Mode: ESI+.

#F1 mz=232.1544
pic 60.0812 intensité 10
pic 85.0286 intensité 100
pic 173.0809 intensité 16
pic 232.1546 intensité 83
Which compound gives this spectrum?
C11H22NO4, seen as [M]+: CAR 4:0. Branching and the place of the chain on the backbone are not determined. Class: acylcarnitine. Retention 5.4 min.
Peak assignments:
60.0812 C3H10N+
85.0286 C4H5O2+
173.0809 C8H13O4+ (loss of C3H9N)
232.1546 precursor

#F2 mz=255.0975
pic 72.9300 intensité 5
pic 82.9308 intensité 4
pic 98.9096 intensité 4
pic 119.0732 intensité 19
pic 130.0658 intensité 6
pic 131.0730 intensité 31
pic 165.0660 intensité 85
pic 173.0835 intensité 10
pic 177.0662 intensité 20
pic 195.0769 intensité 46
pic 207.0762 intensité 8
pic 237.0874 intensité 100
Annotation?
Composition C11H15N2O5+; not identified further. Likely class: Benzene and substituted derivatives. Confidence 1.00. Retention 7.3 min.
Peak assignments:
119.0732 C8H9N+•
130.0658 C9H8N+
131.0730 C9H9N+•
165.0660 C8H9N2O2+ (loss of C3H6O3)
177.0662 C9H9N2O2+ (loss of C2H6O3)
195.0769 C9H11N2O3+ (loss of C2H4O2)
207.0762 C10H11N2O3+ (loss of CH4O2)
237.0874 C11H13N2O4+ (loss of H2O)

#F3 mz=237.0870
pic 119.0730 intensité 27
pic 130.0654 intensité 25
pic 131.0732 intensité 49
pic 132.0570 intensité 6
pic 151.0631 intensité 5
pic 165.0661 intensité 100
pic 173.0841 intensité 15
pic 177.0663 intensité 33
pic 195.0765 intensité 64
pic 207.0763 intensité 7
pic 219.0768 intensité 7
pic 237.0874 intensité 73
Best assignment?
Composition C11H13N2O4+; not identified further. Confidence 1.00. Retention 7.3 min.
Peak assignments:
119.0730 C8H9N+•
130.0654 C9H8N+
131.0732 C9H9N+•
165.0661 C8H9N2O2+ (loss of C3H4O2)
177.0663 C9H9N2O2+ (loss of C2H4O2)
195.0765 C9H11N2O3+ (loss of C2H2O)
207.0763 C10H11N2O3+ (loss of CH2O)
219.0768 C11H11N2O3+ (loss of H2O)
237.0874 precursor

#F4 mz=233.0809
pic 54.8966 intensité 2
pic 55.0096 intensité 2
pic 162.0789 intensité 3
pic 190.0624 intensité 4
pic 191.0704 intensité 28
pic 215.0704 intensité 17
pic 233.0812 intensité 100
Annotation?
Ion C13H13O4+, likely [M+H]+ of C13H12O4; structure open. Confidence 0.77. Retention 13.4 min.
Peak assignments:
190.0624 C11H10O3+•
191.0704 C11H11O3+ (loss of C2H2O)
215.0704 C13H11O3+ (loss of H2O)
233.0812 precursor
Ranked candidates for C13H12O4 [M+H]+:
Cassiachromone, CC(=O)Cc1cc(O)cc2oc(C)cc(=O)c12 0.05
Aloesone, CC(=O)Cc1cc(=O)c2c(C)cc(O)cc2o1 0.05
none of these 0.90

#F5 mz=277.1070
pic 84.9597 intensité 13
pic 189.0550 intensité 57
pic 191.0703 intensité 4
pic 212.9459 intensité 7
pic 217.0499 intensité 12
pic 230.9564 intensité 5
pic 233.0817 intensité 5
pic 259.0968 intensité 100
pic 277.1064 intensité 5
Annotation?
Ion C15H17O5+, likely [M+H]+ of C15H16O5; structure open. Confidence 0.88. Retention 13.4 min.
Peak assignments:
189.0550 C11H9O3+ (loss of C4H8O2)
191.0703 C11H11O3+ (loss of C4H6O2)
217.0499 C12H9O4+ (loss of C3H8O)
233.0817 C13H13O4+ (loss of C2H4O)
259.0968 C15H15O4+ (loss of H2O)
277.1064 precursor

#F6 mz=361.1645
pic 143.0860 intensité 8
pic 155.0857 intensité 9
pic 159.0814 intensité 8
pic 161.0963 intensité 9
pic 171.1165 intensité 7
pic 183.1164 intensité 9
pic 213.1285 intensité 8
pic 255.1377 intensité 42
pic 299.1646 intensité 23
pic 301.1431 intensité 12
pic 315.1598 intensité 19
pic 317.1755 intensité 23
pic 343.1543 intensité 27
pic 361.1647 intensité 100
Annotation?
Ion C20H25O6+, likely [M+H]+ of C20H24O6; structure open. Confidence 0.94. Retention 15.7 min.
Peak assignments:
143.0860 C11H11+
155.0857 C12H11+
159.0814 C11H11O+
161.0963 C11H13O+
171.1165 C13H15+
183.1164 C14H15+
213.1285 C15H17O+
255.1377 C17H19O2+
299.1646 C19H23O3+ (loss of CH2O3)
301.1431 C18H21O4+ (loss of C2H4O2)
315.1598 C19H23O4+ (loss of CH2O2)
317.1755 C19H25O4+ (loss of CO2)
343.1543 C20H23O5+ (loss of H2O)
361.1647 precursor
Ranked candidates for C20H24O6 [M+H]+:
C=C(C)C1CCC23OC2C(CC2(C)OC2C(=O)C=C(C)C(=O)C1)OC3=O (in silico) 0.06
Quassinol, CC1=C(O)C2OC3(O)C(=O)CC(C)C4CC5OC(=O)C=C1C5(C)C2C43C 0.05
CC1=CC23C(=O)C(CC(=O)C(O)C24OC(=O)OC14)C1C(CC3C)C1(C)C 0.04
none of these 0.85

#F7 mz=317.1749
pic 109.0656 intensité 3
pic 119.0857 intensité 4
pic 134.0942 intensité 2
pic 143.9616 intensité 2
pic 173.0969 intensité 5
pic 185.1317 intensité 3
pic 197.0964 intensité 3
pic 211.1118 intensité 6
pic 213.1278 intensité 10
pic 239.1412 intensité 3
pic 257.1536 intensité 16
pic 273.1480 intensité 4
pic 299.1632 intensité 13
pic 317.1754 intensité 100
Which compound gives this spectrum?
Composition C19H25O4+; not identified further. Confidence 0.98. Retention 15.8 min.
Peak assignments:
109.0656 C7H9O+
119.0857 C9H11+
173.0969 C12H13O+
197.0964 C14H13O+
211.1118 C15H15O+
213.1278 C15H17O+
257.1536 C17H21O2+ (loss of C2H4O2)
317.1754 precursor
Ranked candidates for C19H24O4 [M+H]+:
CC(=O)C1(O)CCC2C3CCC4=CC(=O)CCC4C3C(=O)CC21 0.19
CC(=O)OCCCC1=C(C)C=C2C(=O)C(C)(O)C3(CC3)C(C)=C21 0.04
none of these 0.77

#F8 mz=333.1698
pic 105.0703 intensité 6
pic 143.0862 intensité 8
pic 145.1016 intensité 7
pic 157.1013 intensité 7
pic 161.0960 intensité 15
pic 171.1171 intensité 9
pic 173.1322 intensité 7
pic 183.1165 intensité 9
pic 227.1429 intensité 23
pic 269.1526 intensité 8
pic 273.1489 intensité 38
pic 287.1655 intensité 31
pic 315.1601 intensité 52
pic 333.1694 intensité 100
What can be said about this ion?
Composition C19H25O5+; not identified further. Confidence 1.00. Retention 16.4 min.
Peak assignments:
105.0703 C8H9+
143.0862 C11H11+
145.1016 C11H13+
157.1013 C12H13+
161.0960 C11H13O+
171.1171 C13H15+
173.1322 C13H17+
183.1165 C14H15+
227.1429 C16H19O+
273.1489 C17H21O3+ (loss of C2H4O2)
287.1655 C18H23O3+ (loss of CH2O2)
315.1601 C19H23O4+ (loss of H2O)
333.1694 precursor
Ranked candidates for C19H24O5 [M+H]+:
C=C(C)C1CC2OC(=O)C34OC5OCCC51C23CC1OCC(C)C14 0.07
Nagilactone g, CC(C)C1OC(=O)C=C2C3(C)CCCC4(C)C(=O)OC(C43)C3OC213 0.03
none of these 0.90

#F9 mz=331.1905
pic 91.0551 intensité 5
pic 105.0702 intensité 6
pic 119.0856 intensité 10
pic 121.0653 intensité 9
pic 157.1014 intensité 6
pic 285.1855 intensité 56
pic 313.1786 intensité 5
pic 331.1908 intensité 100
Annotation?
Ion C20H27O4+, likely [M+H]+ of C20H26O4; structure open. Confidence 0.93. Retention 16.5 min.
Peak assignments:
91.0551 C7H7+
105.0702 C8H9+
119.0856 C9H11+
121.0653 C8H9O+
157.1014 C12H13+
285.1855 C19H25O2+ (loss of CH2O2)
331.1908 precursor
Ranked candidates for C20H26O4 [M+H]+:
Carnosol, CC(C)c1cc2c(c(O)c1O)C13CCCC(C)(C)C1CC2OC3=O 0.35
C=C1CC23CC1CCC2C12CCCC(C)(C(=O)OC1)C2C3(O)C=O 0.04
none of these 0.61

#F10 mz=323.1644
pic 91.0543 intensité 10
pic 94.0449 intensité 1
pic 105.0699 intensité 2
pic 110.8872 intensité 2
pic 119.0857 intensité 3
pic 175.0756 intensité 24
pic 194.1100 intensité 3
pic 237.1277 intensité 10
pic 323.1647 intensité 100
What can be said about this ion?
Composition C21H23O3+; not identified further. Confidence 0.99. Retention 17.7 min.
Peak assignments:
91.0543 C7H7+
105.0699 C8H9+
119.0857 C9H11+
175.0756 C11H11O2+
194.1100 C15H14+•
237.1277 C17H17O+ (loss of C4H6O2)
323.1647 precursor

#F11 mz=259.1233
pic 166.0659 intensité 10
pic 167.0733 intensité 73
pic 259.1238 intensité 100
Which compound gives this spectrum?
Ion C18H15N2+, likely [M+H]+ of C18H14N2; structure open. Confidence 0.99. Retention 18.3 min.
Peak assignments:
166.0659 C12H8N+ (loss of C6H7N)
167.0733 C12H9N+•
259.1238 precursor
Ranked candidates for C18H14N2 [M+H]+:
N-phenylcarbazol-9-amine, c1ccc(Nn2c3ccccc3c3ccccc32)cc1 0.39
none of these 0.61

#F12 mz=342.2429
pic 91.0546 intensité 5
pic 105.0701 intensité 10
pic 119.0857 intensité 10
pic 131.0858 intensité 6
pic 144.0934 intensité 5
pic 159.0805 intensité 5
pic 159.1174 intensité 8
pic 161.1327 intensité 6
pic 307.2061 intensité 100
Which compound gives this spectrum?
Ion C22H32NO2+, likely [M+NH4]+ of C22H28O2; structure open. Confidence 0.95. Retention 18.3 min.
Peak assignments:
91.0546 C7H7+
105.0701 C8H9+
119.0857 C9H11+
131.0858 C10H11+
159.0805 C11H11O+
159.1174 C12H15+
161.1327 C12H17+
307.2061 C22H27O+ (loss of H2O + NH3)

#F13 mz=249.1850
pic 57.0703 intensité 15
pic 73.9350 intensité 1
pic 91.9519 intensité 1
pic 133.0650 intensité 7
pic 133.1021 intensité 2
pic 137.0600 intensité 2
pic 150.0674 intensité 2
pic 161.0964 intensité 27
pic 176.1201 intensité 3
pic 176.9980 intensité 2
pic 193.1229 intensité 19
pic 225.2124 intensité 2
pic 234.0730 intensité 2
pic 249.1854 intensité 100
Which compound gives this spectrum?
Composition C16H25O2+; not identified further. Confidence 0.99. Retention 18.3 min.
Peak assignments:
57.0703 C4H9+
133.0650 C9H9O+
133.1021 C10H13+
137.0600 C8H9O2+
161.0964 C11H13O+ (loss of C5H12O)
176.1201 C12H16O+•
193.1229 C12H17O2+ (loss of C4H8)
249.1854 precursor

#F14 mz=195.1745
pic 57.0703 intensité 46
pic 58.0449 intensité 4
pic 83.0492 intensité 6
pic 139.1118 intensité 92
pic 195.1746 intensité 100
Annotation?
Ion C13H23O+, likely [M+H]+ of C13H22O; structure open. Confidence 0.90. Retention 18.4 min.
Peak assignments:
57.0703 C4H9+
83.0492 C5H7O+
139.1118 C9H15O+ (loss of C4H8)
195.1746 precursor

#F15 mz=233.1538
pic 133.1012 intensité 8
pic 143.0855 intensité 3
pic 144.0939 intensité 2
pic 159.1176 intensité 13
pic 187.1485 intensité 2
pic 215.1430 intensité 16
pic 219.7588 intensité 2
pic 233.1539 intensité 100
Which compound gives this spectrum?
Composition C15H21O2+; not identified further. Confidence 1.00. Retention 18.4 min.
Peak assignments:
133.1012 C10H13+
143.0855 C11H11+ (loss of C4H10O2)
144.0939 C11H12+•
159.1176 C12H15+ (loss of C3H6O2)
187.1485 C14H19+ (loss of CH2O2)
215.1430 C15H19O+ (loss of H2O)
233.1539 precursor

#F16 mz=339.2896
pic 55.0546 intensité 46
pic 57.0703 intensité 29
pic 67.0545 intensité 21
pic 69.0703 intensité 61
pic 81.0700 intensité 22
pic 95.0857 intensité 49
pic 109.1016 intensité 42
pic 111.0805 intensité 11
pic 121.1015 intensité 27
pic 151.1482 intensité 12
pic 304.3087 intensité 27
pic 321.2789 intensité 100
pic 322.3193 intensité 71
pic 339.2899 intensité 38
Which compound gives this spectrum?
Composition C21H39O3+; not identified further. Confidence 1.00. Retention 19.1 min.
Peak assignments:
55.0546 C4H7+
57.0703 C4H9+
67.0545 C5H7+
69.0703 C5H9+
81.0700 C6H9+
95.0857 C7H11+
109.1016 C8H13+
111.0805 C7H11O+
121.1015 C9H13+
151.1482 C11H19+
321.2789 C21H37O2+ (loss of H2O)
339.2899 precursor

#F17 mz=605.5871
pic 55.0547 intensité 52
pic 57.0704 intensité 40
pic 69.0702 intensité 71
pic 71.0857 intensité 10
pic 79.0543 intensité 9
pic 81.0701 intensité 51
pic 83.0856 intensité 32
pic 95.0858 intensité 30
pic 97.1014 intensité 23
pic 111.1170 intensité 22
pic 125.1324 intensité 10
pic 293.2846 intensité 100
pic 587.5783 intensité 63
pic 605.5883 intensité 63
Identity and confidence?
Tentative composition C40H77O3+. Confidence 0.80. Retention 19.2 min.
Peak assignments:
55.0547 C4H7+
57.0704 C4H9+
69.0702 C5H9+
71.0857 C5H11+
79.0543 C6H7+
81.0701 C6H9+
83.0856 C6H11+
95.0858 C7H11+
97.1014 C7H13+
111.1170 C8H15+
125.1324 C9H17+
293.2846 C20H37O+
587.5783 C40H75O2+ (loss of H2O)
605.5883 precursor

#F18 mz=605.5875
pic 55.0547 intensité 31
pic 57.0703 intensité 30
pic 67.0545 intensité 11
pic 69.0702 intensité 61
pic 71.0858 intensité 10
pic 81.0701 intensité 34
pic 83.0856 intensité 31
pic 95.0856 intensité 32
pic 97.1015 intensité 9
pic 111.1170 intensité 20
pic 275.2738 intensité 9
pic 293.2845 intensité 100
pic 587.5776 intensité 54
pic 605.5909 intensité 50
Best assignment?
Tentative composition C40H77O3+. Confidence 0.80. Retention 19.9 min.
Peak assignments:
55.0547 C4H7+
57.0703 C4H9+
67.0545 C5H7+
69.0702 C5H9+
71.0858 C5H11+
81.0701 C6H9+
83.0856 C6H11+
95.0856 C7H11+
97.1015 C7H13+
111.1170 C8H15+
275.2738 C20H35+
293.2845 C20H37O+
587.5776 C40H75O2+ (loss of H2O)
605.5909 precursor

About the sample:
Source: Camellia sinensis
Acquired on: Thermo Q-Exactive Focus
Study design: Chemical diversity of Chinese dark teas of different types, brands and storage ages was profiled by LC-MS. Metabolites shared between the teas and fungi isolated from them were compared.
Material: dark tea leaves
Title: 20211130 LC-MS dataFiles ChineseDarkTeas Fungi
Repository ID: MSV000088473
